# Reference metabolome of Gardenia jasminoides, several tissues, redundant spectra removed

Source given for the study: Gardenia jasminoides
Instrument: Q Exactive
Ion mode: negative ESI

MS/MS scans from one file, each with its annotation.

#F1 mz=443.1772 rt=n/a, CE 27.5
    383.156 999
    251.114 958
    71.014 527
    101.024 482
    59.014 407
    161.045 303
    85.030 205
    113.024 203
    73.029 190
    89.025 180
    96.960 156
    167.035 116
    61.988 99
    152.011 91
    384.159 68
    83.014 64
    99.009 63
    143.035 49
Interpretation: Ion C17H31O13-, likely [M+CH3COO]- of C15H28O11; structure open. (p = 0.79).
Fragment ions: 383.156 = C15H27O11- loss of C2H4O2; 251.114 = C10H19O7- loss of C7H12O6; 167.035 = C8H7O4-; 161.045 = C6H9O5-; 143.035 = C6H7O4-; 113.024 = C5H5O3-; 101.024 = C4H5O3-; 99.009 = C4H3O3-; 89.025 = C3H5O3-; 85.030 = C4H5O2-; 83.014 = C4H3O2-; 73.029 = C3H5O2-; 71.014 = C3H3O2-; 59.014 = C2H3O2-

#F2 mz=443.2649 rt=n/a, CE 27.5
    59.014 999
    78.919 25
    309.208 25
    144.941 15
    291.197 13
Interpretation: Composition C23H39O8-; not identified further. (p = 0.95).
Fragment ions: 59.014 = C2H3O2-

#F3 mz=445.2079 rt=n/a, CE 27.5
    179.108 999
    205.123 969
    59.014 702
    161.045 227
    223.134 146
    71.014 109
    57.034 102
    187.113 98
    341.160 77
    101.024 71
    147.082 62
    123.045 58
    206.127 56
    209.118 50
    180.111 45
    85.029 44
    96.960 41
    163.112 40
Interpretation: Ion C21H33O10-, likely [M+CH3COO]- of C19H30O8; structure open. (p = 0.82).
Fragment ions: 223.134 = C13H19O3-; 209.118 = C12H17O3-; 205.123 = C13H17O2-; 187.113 = C13H15O-; 179.108 = C11H15O2-; 163.112 = C11H15O-; 161.045 = C6H9O5-; 147.082 = C10H11O-; 123.045 = C7H7O2-; 101.024 = C4H5O3-; 85.029 = C4H5O2-; 71.014 = C3H3O2-; 59.014 = C2H3O2-; 57.034 = C3H5O-

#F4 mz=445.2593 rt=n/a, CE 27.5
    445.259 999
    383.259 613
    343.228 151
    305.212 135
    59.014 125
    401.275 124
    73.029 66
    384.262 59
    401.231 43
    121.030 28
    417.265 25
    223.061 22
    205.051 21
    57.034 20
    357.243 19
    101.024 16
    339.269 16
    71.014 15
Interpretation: Composition C26H37O6-; not identified further. (p = 0.97).
Fragment ions: 445.259 = precursor; 417.265 = C25H37O5- loss of CO; 383.259 = C25H35O3- loss of CH2O3; 343.228 = C22H31O3- loss of C4H6O3; 305.212 = C19H29O3- loss of C7H8O3; 121.030 = C7H5O2-; 73.029 = C3H5O2-; 59.014 = C2H3O2-

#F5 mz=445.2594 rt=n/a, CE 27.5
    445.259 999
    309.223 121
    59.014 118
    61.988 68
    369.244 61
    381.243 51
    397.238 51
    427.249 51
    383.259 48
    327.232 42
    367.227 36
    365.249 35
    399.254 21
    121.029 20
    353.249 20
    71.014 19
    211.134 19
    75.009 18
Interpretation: Composition C26H37O6-; not identified further. (p = 0.99).
Fragment ions: 445.259 = precursor; 427.249 = C26H35O5- loss of H2O; 399.254 = C25H35O4- loss of CH2O2; 383.259 = C25H35O3- loss of CH2O3; 381.243 = C25H33O3- loss of CH2O2 + H2O; 369.244 = C24H33O3- loss of C2H4O3; 365.249 = C25H33O2- loss of CH4O4; 353.249 = C24H33O2- loss of C2H4O4; 309.223 = C22H29O- loss of C4H8O5; 211.134 = C12H19O3-; 121.029 = C7H5O2-; 75.009 = C2H3O3-; 71.014 = C3H3O2-; 59.014 = C2H3O2-
